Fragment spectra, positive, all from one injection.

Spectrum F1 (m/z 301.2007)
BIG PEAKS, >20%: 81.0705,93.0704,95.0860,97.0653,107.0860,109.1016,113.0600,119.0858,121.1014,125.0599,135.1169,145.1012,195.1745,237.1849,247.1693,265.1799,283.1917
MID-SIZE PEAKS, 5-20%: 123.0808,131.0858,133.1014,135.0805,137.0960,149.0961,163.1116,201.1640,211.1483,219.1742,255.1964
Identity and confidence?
C16H29O5+; most likely C16H28O5 as [M+H]+. No structure assigned. Confidence 0.89. RT 8.5 min.
Annotated peaks: 81.0705: C6H9+; 93.0704: C7H9+; 95.0860: C7H11+; 97.0653: C6H9O+; 107.0860: C8H11+; 109.1016: C8H13+; 113.0600: C6H9O2+; 119.0858: C9H11+; 125.0599: C7H9O2+; 131.0858: C10H11+; 135.0805: C9H11O+; 135.1169: C10H15+; 137.0960: C9H13O+; 145.1012: C11H13+; 149.0961: C10H13O+; 163.1116: C11H15O+; 195.1745: C13H23O+; 201.1640: C15H21+; 211.1483: C16H19+ loss of H10O5; 219.1742: C15H23O+ loss of CH6O4; 237.1849: C15H25O2+ loss of CH2O2 + H2O; 247.1693: C16H23O2+ loss of 3 H2O; 255.1964: C15H27O3+ loss of CH2O2; 265.1799: C16H25O3+ loss of 2 H2O; 283.1917: C16H27O4+ loss of H2O
Chance of each structure for C16H28O5 [M+H]+: 0.13 3-oxohexadecanedioic acid, O=C(O)CCCCCCCCCCCCC(=O)CC(=O)O; 0.05 O=C(O)CCCCCCCCCCCC(=O)CCC(=O)O (in silico); 0.82 something else

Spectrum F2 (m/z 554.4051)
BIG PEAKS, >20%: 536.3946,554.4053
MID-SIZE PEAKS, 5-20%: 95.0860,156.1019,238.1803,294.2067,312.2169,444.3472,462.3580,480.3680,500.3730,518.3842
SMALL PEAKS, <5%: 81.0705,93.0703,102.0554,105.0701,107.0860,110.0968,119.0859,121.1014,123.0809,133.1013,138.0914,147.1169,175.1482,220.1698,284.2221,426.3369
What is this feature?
C31H56NO7+; most likely C31H55NO7 as [M+H]+. No structure assigned. Confidence 0.89. RT 8.5 min.
Annotated peaks: 81.0705: C6H9+; 93.0703: C7H9+; 95.0860: C7H11+; 102.0554: C4H8NO2+; 105.0701: C8H9+; 107.0860: C8H11+; 110.0968: C7H12N+; 119.0859: C9H11+; 138.0914: C8H12NO+; 147.1169: C11H15+; 156.1019: C8H14NO2+; 175.1482: C13H19+; 220.1698: C14H22NO+; 238.1803: C14H24NO2+; 284.2221: C16H30NO3+; 294.2067: C17H28NO3+; 312.2169: C17H30NO4+; 426.3369: C28H44NO2+; 444.3472: C28H46NO3+; 462.3580: C28H48NO4+ loss of C3H8O3; 518.3842: C31H52NO5+ loss of 2 H2O; 536.3946: C31H54NO6+ loss of H2O; 554.4053: precursor

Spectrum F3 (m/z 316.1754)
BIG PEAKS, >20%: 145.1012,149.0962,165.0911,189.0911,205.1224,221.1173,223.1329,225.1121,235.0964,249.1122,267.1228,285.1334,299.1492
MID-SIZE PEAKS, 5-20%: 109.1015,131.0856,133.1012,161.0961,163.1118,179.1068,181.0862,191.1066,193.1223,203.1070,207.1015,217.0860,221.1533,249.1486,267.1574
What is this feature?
Ion formula C15H26NO6+; adduct and structure open. Confidence 1.00. RT 8.5 min.
Annotated peaks: 109.1015: C8H13+; 131.0856: C10H11+; 145.1012: C11H13+; 149.0962: C10H13O+; 161.0961: C11H13O+; 163.1118: C11H15O+; 165.0911: C10H13O2+; 179.1068: C11H15O2+; 181.0862: C10H13O3+; 189.0911: C12H13O2+; 191.1066: C12H15O2+; 193.1223: C12H17O2+; 203.1070: C13H15O2+; 205.1224: C13H17O2+; 207.1015: C12H15O3+; 217.0860: C13H13O3+ loss of C2H13NO3; 221.1173: C13H17O3+ loss of C2H9NO3; 221.1533: C14H21O2+ loss of CH5NO4; 223.1329: C13H19O3+ loss of C2H7NO3; 225.1121: C12H17O4+ loss of C3H9NO2; 235.0964: C13H15O4+ loss of C2H11NO2; 249.1122: C14H17O4+ loss of CH9NO2; 267.1228: C14H19O5+ loss of CH7NO; 285.1334: C14H21O6+ loss of CH5N; 299.1492: C15H23O6+ loss of NH3

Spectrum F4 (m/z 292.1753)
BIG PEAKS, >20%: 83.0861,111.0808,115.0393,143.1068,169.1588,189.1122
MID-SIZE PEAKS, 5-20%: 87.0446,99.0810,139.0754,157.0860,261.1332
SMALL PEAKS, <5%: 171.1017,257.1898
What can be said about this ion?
Ion formula C13H26NO6+; adduct and structure open. Confidence 0.99. RT 8.6 min.
Annotated peaks: 83.0861: C6H11+; 87.0446: C4H7O2+; 99.0810: C6H11O+; 111.0808: C7H11O+; 115.0393: C5H7O3+; 139.0754: C8H11O2+; 143.1068: C8H15O2+; 157.0860: C8H13O3+; 169.1588: C11H21O+; 171.1017: C9H15O3+; 189.1122: C9H17O4+; 261.1332: C12H21O6+ loss of CH5N

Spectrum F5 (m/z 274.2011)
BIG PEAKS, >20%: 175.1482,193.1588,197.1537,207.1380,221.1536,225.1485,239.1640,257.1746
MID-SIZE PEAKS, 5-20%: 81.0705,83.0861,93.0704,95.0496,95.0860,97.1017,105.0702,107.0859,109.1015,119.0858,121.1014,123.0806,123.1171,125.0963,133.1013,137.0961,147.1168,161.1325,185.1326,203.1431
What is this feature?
C14H28NO4+; most likely C14H24O4 as [M+NH4]+. No structure assigned. Confidence 0.90. RT 8.6 min.
Annotated peaks: 81.0705: C6H9+; 83.0861: C6H11+; 93.0704: C7H9+; 95.0496: C6H7O+; 95.0860: C7H11+; 97.1017: C7H13+; 105.0702: C8H9+; 107.0859: C8H11+; 109.1015: C8H13+; 119.0858: C9H11+; 123.1171: C9H15+; 125.0963: C8H13O+; 137.0961: C9H13O+; 147.1168: C11H15+; 161.1325: C12H17+; 175.1482: C13H19+ loss of CH9NO4; 185.1326: C14H17+ loss of H11NO4; 193.1588: C13H21O+ loss of CH7NO3; 197.1537: C12H21O2+ loss of C2H7NO2; 203.1431: C14H19O+ loss of H9NO3; 207.1380: C13H19O2+ loss of CH9NO2; 221.1536: C14H21O2+ loss of 2 H2O + NH3; 225.1485: C13H21O3+ loss of CH7NO; 239.1640: C14H23O3+ loss of H2O + NH3; 257.1746: C14H25O4+ loss of NH3

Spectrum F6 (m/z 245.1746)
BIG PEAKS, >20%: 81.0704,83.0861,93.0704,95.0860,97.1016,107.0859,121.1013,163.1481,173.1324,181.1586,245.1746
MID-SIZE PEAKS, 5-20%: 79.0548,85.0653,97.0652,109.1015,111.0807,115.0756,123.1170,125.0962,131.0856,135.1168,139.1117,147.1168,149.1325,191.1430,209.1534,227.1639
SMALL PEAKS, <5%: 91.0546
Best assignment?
[M+H]+ of C13H24O4. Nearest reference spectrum Brassylic acid, O=C(O)CCCCCCCCCCCC(=O)O; the fit is partial, so an isomer is as likely. Shorthand FA 13:1;O2. Chain, branch and double-bond positions are not determined. Belongs to Lipids and lipid-like molecules > Fatty Acyls. RT 8.6 min.
Annotated peaks: 79.0548: C6H7+; 81.0704: C6H9+; 83.0861: C6H11+; 85.0653: C5H9O+; 91.0546: C7H7+; 93.0704: C7H9+; 95.0860: C7H11+; 97.0652: C6H9O+; 97.1016: C7H13+; 107.0859: C8H11+; 109.1015: C8H13+; 111.0807: C7H11O+; 115.0756: C6H11O2+; 123.1170: C9H15+; 125.0962: C8H13O+; 131.0856: C10H11+; 135.1168: C10H15+; 139.1117: C9H15O+; 147.1168: C11H15+ loss of C2H10O4; 149.1325: C11H17+ loss of C2H8O4; 163.1481: C12H19+ loss of CH6O4; 173.1324: C13H17+ loss of H8O4; 181.1586: C12H21O+ loss of CH2O2 + H2O; 191.1430: C13H19O+ loss of 3 H2O; 209.1534: C13H21O2+ loss of 2 H2O; 227.1639: C13H23O3+ loss of H2O; 245.1746: precursor

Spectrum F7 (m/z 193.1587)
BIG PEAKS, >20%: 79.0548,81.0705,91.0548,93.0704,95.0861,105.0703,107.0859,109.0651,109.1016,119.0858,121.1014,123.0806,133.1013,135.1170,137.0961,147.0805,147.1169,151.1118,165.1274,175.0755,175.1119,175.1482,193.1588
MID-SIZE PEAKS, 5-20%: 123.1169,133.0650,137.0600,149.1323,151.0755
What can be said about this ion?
Ion formula C13H21O+; adduct and structure open. Confidence 1.00. RT 8.6 min.
Annotated peaks: 79.0548: C6H7+; 81.0705: C6H9+; 91.0548: C7H7+; 93.0704: C7H9+; 95.0861: C7H11+ loss of C6H10O; 105.0703: C8H9+ loss of C5H12O; 107.0859: C8H11+ loss of C5H10O; 109.0651: C7H9O+ loss of C6H12; 109.1016: C8H13+ loss of C5H8O; 119.0858: C9H11+ loss of C4H10O; 123.1169: C9H15+ loss of C4H6O; 135.1170: C10H15+ loss of C3H6O; 137.0961: C9H13O+ loss of C4H8; 147.1169: C11H15+ loss of C2H6O; 149.1323: C11H17+ loss of C2H4O; 151.1118: C10H15O+ loss of C3H6; 165.1274: C11H17O+ loss of C2H4; 175.1482: C13H19+ loss of H2O; 193.1588: precursor

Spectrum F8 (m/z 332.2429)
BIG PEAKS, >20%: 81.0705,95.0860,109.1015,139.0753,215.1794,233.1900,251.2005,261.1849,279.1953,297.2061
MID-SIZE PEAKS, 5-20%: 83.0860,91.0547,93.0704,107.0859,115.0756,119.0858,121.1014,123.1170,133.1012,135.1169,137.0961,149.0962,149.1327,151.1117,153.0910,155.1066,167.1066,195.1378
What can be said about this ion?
Ion formula C17H34NO5+; adduct and structure open. Likely class: Fatty Acyls. Confidence 1.00. RT 8.6 min.
Annotated peaks: 81.0705: C6H9+; 83.0860: C6H11+; 91.0547: C7H7+; 93.0704: C7H9+; 95.0860: C7H11+; 107.0859: C8H11+; 109.1015: C8H13+; 115.0756: C6H11O2+; 119.0858: C9H11+; 123.1170: C9H15+; 135.1169: C10H15+; 137.0961: C9H13O+; 139.0753: C8H11O2+; 149.0962: C10H13O+; 149.1327: C11H17+; 151.1117: C10H15O+; 153.0910: C9H13O2+; 155.1066: C9H15O2+; 167.1066: C10H15O2+; 215.1794: C16H23+; 233.1900: C16H25O+ loss of CH9NO4; 251.2005: C16H27O2+ loss of CH7NO3; 261.1849: C17H25O2+ loss of H9NO3; 279.1953: C17H27O3+ loss of 2 H2O + NH3; 297.2061: C17H29O4+ loss of H2O + NH3

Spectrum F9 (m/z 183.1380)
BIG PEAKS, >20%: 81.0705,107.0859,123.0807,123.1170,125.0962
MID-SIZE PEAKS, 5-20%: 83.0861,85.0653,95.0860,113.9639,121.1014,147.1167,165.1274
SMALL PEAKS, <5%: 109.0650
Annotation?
C11H19O2+; most likely C11H18O2 as [M+H]+. No structure assigned. Confidence 0.92. RT 8.7 min.
Annotated peaks: 81.0705: C6H9+; 83.0861: C6H11+; 85.0653: C5H9O+ loss of C6H10O; 95.0860: C7H11+ loss of C4H8O2; 107.0859: C8H11+ loss of C3H8O2; 109.0650: C7H9O+ loss of C4H10O; 123.1170: C9H15+ loss of C2H4O2; 125.0962: C8H13O+ loss of C3H6O; 147.1167: C11H15+ loss of 2 H2O; 165.1274: C11H17O+ loss of H2O

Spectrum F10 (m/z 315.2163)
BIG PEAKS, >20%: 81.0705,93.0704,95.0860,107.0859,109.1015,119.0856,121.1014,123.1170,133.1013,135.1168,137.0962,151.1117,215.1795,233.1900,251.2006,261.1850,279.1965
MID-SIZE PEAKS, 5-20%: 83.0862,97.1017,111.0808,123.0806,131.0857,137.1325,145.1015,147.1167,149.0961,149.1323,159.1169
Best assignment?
C17H31O5+; most likely C17H30O5 as [M+H]+. No structure assigned. Likely class: Fatty Acyls. Confidence 0.91. RT 8.7 min.
Annotated peaks: 81.0705: C6H9+; 83.0862: C6H11+; 93.0704: C7H9+; 95.0860: C7H11+; 97.1017: C7H13+; 107.0859: C8H11+; 109.1015: C8H13+; 111.0808: C7H11O+; 119.0856: C9H11+; 123.1170: C9H15+; 131.0857: C10H11+; 135.1168: C10H15+; 137.0962: C9H13O+; 137.1325: C10H17+; 145.1015: C11H13+; 147.1167: C11H15+; 149.0961: C10H13O+; 149.1323: C11H17+; 151.1117: C10H15O+; 159.1169: C12H15+; 215.1795: C16H23+; 233.1900: C16H25O+ loss of CH6O4; 251.2006: C16H27O2+ loss of CH2O2 + H2O; 261.1850: C17H25O2+ loss of 3 H2O; 279.1965: C17H27O3+ loss of 2 H2O

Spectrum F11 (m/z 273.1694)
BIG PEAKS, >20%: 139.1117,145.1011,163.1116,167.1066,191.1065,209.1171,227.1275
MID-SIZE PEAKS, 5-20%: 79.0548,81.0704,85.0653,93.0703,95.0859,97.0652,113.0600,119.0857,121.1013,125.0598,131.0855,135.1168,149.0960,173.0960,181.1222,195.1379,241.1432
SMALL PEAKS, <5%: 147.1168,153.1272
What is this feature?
C14H25O5+; most likely C14H24O5 as [M+H]+. No structure assigned. Confidence 1.00. RT 8.7 min.
Annotated peaks: 79.0548: C6H7+; 81.0704: C6H9+; 85.0653: C5H9O+; 93.0703: C7H9+; 95.0859: C7H11+; 97.0652: C6H9O+; 113.0600: C6H9O2+; 119.0857: C9H11+; 125.0598: C7H9O2+; 131.0855: C10H11+; 135.1168: C10H15+; 139.1117: C9H15O+; 145.1011: C11H13+; 147.1168: C11H15+; 149.0960: C10H13O+; 153.1272: C10H17O+; 163.1116: C11H15O+; 167.1066: C10H15O2+; 173.0960: C12H13O+; 181.1222: C11H17O2+ loss of C3H8O3; 191.1065: C12H15O2+ loss of C2H10O3; 195.1379: C12H19O2+ loss of C2H6O3; 209.1171: C12H17O3+ loss of C2H8O2; 227.1275: C12H19O4+ loss of C2H6O; 241.1432: C13H21O4+ loss of CH4O

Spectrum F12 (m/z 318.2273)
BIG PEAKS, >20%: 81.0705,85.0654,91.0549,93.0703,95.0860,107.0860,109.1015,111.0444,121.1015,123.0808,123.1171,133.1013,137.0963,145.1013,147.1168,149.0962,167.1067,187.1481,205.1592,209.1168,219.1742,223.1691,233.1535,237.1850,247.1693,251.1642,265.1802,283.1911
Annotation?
Ion formula C16H32NO5+; adduct and structure open. Confidence 1.00. RT 8.7 min.
Annotated peaks: 81.0705: C6H9+; 85.0654: C5H9O+; 91.0549: C7H7+; 93.0703: C7H9+; 95.0860: C7H11+; 107.0860: C8H11+; 109.1015: C8H13+; 111.0444: C6H7O2+; 123.1171: C9H15+; 137.0963: C9H13O+; 145.1013: C11H13+; 147.1168: C11H15+; 149.0962: C10H13O+; 167.1067: C10H15O2+; 187.1481: C14H19+; 205.1592: C14H21O+; 219.1742: C15H23O+ loss of CH9NO4; 223.1691: C14H23O2+ loss of C2H9NO3; 233.1535: C15H21O2+ loss of CH11NO3; 237.1850: C15H25O2+ loss of CH7NO3; 247.1693: C16H23O2+ loss of H9NO3; 251.1642: C15H23O3+ loss of CH9NO2; 265.1802: C16H25O3+ loss of 2 H2O + NH3; 283.1911: C16H27O4+ loss of H2O + NH3

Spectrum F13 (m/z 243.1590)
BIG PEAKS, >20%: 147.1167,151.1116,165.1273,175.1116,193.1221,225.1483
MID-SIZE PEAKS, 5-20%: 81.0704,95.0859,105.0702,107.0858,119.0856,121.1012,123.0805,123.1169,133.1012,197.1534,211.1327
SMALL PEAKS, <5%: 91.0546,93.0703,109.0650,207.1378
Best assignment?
C13H23O4+; most likely C13H22O4 as [M+H]+. No structure assigned. Confidence 0.97. RT 8.7 min.
Annotated peaks: 81.0704: C6H9+; 91.0546: C7H7+; 93.0703: C7H9+; 95.0859: C7H11+; 105.0702: C8H9+; 107.0858: C8H11+; 109.0650: C7H9O+; 119.0856: C9H11+; 123.1169: C9H15+; 147.1167: C11H15+ loss of C2H8O4; 151.1116: C10H15O+ loss of C3H8O3; 165.1273: C11H17O+ loss of C2H6O3; 175.1116: C12H15O+ loss of CH8O3; 193.1221: C12H17O2+ loss of CH6O2; 197.1534: C12H21O2+ loss of CH2O2; 207.1378: C13H19O2+ loss of 2 H2O; 211.1327: C12H19O3+ loss of CH4O; 225.1483: C13H21O3+ loss of H2O

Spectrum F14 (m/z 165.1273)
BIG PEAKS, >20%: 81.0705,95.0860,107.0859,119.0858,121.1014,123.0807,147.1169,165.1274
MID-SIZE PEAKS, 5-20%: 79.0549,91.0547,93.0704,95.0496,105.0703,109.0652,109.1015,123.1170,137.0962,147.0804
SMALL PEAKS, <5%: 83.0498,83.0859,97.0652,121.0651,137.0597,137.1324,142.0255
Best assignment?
Ion formula C11H17O+; adduct and structure open. Likely class: Organooxygen compounds. Confidence 1.00. RT 8.7 min.
Annotated peaks: 79.0549: C6H7+ loss of C5H10O; 81.0705: C6H9+ loss of C5H8O; 83.0498: C5H7O+ loss of C6H10; 83.0859: C6H11+ loss of C5H6O; 91.0547: C7H7+ loss of C4H10O; 93.0704: C7H9+ loss of C4H8O; 95.0496: C6H7O+ loss of C5H10; 95.0860: C7H11+ loss of C4H6O; 97.0652: C6H9O+ loss of C5H8; 105.0703: C8H9+ loss of C3H8O; 107.0859: C8H11+ loss of C3H6O; 109.0652: C7H9O+ loss of C4H8; 109.1015: C8H13+ loss of C3H4O; 119.0858: C9H11+ loss of C2H6O; 121.0651: C8H9O+ loss of C3H8; 123.1170: C9H15+ loss of C2H2O; 137.0962: C9H13O+ loss of C2H4; 137.1324: C10H17+ loss of CO; 147.1169: C11H15+ loss of H2O; 165.1274: precursor

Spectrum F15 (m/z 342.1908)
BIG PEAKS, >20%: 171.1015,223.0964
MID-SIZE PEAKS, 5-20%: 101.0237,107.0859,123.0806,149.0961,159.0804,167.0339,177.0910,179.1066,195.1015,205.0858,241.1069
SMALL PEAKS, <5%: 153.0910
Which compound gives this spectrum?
C17H28NO6+; most likely C17H24O6 as [M+NH4]+. No structure assigned. Confidence 0.90. RT 8.8 min.
Annotated peaks: 101.0237: C4H5O3+; 107.0859: C8H11+; 149.0961: C10H13O+; 153.0910: C9H13O2+; 159.0804: C11H11O+; 167.0339: C8H7O4+; 171.1015: C9H15O3+; 177.0910: C11H13O2+; 179.1066: C11H15O2+; 195.1015: C11H15O3+; 223.0964: C12H15O4+; 241.1069: C12H17O5+

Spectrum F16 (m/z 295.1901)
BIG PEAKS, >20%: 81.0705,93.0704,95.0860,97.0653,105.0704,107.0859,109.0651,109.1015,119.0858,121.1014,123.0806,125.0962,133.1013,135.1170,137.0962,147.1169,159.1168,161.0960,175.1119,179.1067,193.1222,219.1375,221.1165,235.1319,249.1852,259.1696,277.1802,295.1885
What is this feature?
Unassigned. RT 8.8 min.

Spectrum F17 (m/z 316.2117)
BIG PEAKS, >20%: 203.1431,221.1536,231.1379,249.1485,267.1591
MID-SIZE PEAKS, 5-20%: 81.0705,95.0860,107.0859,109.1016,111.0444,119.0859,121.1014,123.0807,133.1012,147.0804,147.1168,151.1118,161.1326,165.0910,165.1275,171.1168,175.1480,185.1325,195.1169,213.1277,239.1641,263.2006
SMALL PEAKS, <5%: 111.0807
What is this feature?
C16H30NO5+; most likely C16H26O5 as [M+NH4]+. No structure assigned. Confidence 0.97. RT 8.8 min.
Annotated peaks: 81.0705: C6H9+; 95.0860: C7H11+; 107.0859: C8H11+; 109.1016: C8H13+; 111.0444: C6H7O2+; 111.0807: C7H11O+; 119.0859: C9H11+; 147.0804: C10H11O+; 147.1168: C11H15+; 151.1118: C10H15O+; 161.1326: C12H17+; 165.0910: C10H13O2+; 165.1275: C11H17O+; 171.1168: C13H15+; 175.1480: C13H19+; 185.1325: C14H17+; 203.1431: C14H19O+; 213.1277: C15H17O+; 221.1536: C14H21O2+ loss of C2H9NO3; 231.1379: C15H19O2+ loss of CH11NO3; 239.1641: C14H23O3+ loss of C2H7NO2; 249.1485: C15H21O3+ loss of CH9NO2; 267.1591: C15H23O4+ loss of CH7NO

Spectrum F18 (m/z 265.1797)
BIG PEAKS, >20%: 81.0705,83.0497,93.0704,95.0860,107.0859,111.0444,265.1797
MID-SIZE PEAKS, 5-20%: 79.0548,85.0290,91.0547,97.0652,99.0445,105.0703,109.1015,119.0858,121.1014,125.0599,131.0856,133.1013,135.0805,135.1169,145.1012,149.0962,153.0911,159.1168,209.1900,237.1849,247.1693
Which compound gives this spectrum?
Ion formula C16H25O3+; adduct and structure open. Confidence 0.99. RT 8.8 min.
Annotated peaks: 79.0548: C6H7+; 81.0705: C6H9+; 83.0497: C5H7O+; 85.0290: C4H5O2+; 91.0547: C7H7+; 93.0704: C7H9+; 95.0860: C7H11+; 97.0652: C6H9O+; 99.0445: C5H7O2+; 105.0703: C8H9+; 107.0859: C8H11+; 109.1015: C8H13+; 111.0444: C6H7O2+; 119.0858: C9H11+; 125.0599: C7H9O2+; 131.0856: C10H11+; 135.0805: C9H11O+; 135.1169: C10H15+; 145.1012: C11H13+; 149.0962: C10H13O+; 153.0911: C9H13O2+; 159.1168: C12H15+; 209.1900: C14H25O+ loss of C2O2; 237.1849: C15H25O2+ loss of CO; 247.1693: C16H23O2+ loss of H2O; 265.1797: precursor

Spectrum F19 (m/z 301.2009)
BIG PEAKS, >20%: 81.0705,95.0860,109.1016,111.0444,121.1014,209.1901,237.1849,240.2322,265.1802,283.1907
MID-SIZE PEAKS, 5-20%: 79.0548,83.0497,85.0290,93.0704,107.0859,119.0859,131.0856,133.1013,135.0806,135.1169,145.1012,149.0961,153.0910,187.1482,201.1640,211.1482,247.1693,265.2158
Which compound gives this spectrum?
C16H29O5+; most likely C16H28O5 as [M+H]+. No structure assigned. Confidence 0.88. RT 8.8 min.
Annotated peaks: 79.0548: C6H7+; 81.0705: C6H9+; 83.0497: C5H7O+; 85.0290: C4H5O2+; 93.0704: C7H9+; 95.0860: C7H11+; 107.0859: C8H11+; 109.1016: C8H13+; 111.0444: C6H7O2+; 119.0859: C9H11+; 131.0856: C10H11+; 135.0806: C9H11O+; 135.1169: C10H15+; 145.1012: C11H13+; 149.0961: C10H13O+; 153.0910: C9H13O2+; 187.1482: C14H19+; 201.1640: C15H21+; 209.1901: C14H25O+ loss of C2H4O4; 211.1482: C16H19+ loss of H10O5; 237.1849: C15H25O2+ loss of CH2O2 + H2O; 247.1693: C16H23O2+ loss of 3 H2O; 265.1802: C16H25O3+ loss of 2 H2O; 283.1907: C16H27O4+ loss of H2O
Chance of each structure for C16H28O5 [M+H]+: 0.13 3-oxohexadecanedioic acid, O=C(O)CCCCCCCCCCCCC(=O)CC(=O)O; 0.05 O=C(O)CCCCCCCCCCCC(=O)CCC(=O)O (in silico); 0.82 something else

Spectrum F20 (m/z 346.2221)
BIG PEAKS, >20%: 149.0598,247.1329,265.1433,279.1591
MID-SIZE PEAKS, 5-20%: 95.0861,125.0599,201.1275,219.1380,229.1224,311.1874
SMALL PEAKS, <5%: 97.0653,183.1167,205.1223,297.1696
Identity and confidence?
C17H32NO6+; most likely C17H28O6 as [M+NH4]+. No structure assigned. Confidence 0.99. RT 8.9 min.
Annotated peaks: 95.0861: C7H11+; 97.0653: C6H9O+; 125.0599: C7H9O2+; 149.0598: C9H9O2+; 183.1167: C14H15+; 201.1275: C14H17O+; 219.1380: C14H19O2+; 229.1224: C15H17O2+; 247.1329: C15H19O3+ loss of C2H13NO3; 265.1433: C15H21O4+ loss of C2H11NO2; 279.1591: C16H23O4+ loss of CH9NO2; 297.1696: C16H25O5+ loss of CH7NO

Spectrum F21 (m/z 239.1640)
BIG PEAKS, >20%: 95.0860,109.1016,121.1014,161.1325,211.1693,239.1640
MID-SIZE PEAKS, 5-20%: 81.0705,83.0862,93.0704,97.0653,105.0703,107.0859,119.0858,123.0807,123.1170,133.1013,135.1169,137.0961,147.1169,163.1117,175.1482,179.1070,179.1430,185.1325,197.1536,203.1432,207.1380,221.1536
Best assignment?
Level 3: related to the [M+H-H2O]+ ion of 5-hydroxyculmorin, CC1(C)C(O)CCC2(C)C3C(O)CC2(C)C(O)C31, with +O -CH2 (+1.9793 Da). Ion formula C14H23O3+. The link is tentative. RT 8.9 min.
Annotated peaks: 81.0705: C6H9+; 83.0862: C6H11+; 93.0704: C7H9+; 95.0860: C7H11+; 97.0653: C6H9O+; 105.0703: C8H9+; 107.0859: C8H11+; 109.1016: C8H13+; 119.0858: C9H11+; 123.1170: C9H15+; 135.1169: C10H15+; 137.0961: C9H13O+; 147.1169: C11H15+ loss of C3H8O3; 161.1325: C12H17+ loss of C2H6O3; 163.1117: C11H15O+ loss of C3H8O2; 175.1482: C13H19+ loss of CH2O2 + H2O; 179.1070: C11H15O2+ loss of C3H8O; 179.1430: C12H19O+ loss of C2H4O2; 203.1432: C14H19O+ loss of 2 H2O; 221.1536: C14H21O2+ loss of H2O; 239.1640: precursor

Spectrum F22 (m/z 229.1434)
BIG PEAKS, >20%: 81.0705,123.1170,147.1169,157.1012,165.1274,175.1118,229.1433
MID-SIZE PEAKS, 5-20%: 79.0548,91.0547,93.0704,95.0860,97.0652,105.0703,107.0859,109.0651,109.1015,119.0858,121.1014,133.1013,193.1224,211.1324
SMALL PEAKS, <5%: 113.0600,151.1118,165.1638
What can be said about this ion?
[M+H]+ of C12H20O4. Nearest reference: FA 12:2;O2; the fit is partial. The places of the oxygens and of any double bond are not determined. Compound class: fatty acid. RT 8.9 min.
Annotated peaks: 79.0548: C6H7+; 81.0705: C6H9+; 91.0547: C7H7+; 93.0704: C7H9+; 95.0860: C7H11+; 97.0652: C6H9O+; 105.0703: C8H9+; 107.0859: C8H11+; 109.0651: C7H9O+; 109.1015: C8H13+; 113.0600: C6H9O2+; 119.0858: C9H11+; 123.1170: C9H15+; 147.1169: C11H15+ loss of CH6O4; 157.1012: C12H13+ loss of H8O4; 165.1274: C11H17O+ loss of CH2O2 + H2O; 175.1118: C12H15O+ loss of 3 H2O; 193.1224: C12H17O2+ loss of 2 H2O; 229.1433: precursor

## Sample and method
Source given for the study: environmental samples
Acquired on: Q Exactive
Preparation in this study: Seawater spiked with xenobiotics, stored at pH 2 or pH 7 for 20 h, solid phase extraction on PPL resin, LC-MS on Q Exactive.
Treatment: xenobiotic mix spike
Material: seawater extracted on PPL resin
Storage ph: 2
Time: 20 h
Setting: coastal seawater pier
Dose: 100 ng
Study: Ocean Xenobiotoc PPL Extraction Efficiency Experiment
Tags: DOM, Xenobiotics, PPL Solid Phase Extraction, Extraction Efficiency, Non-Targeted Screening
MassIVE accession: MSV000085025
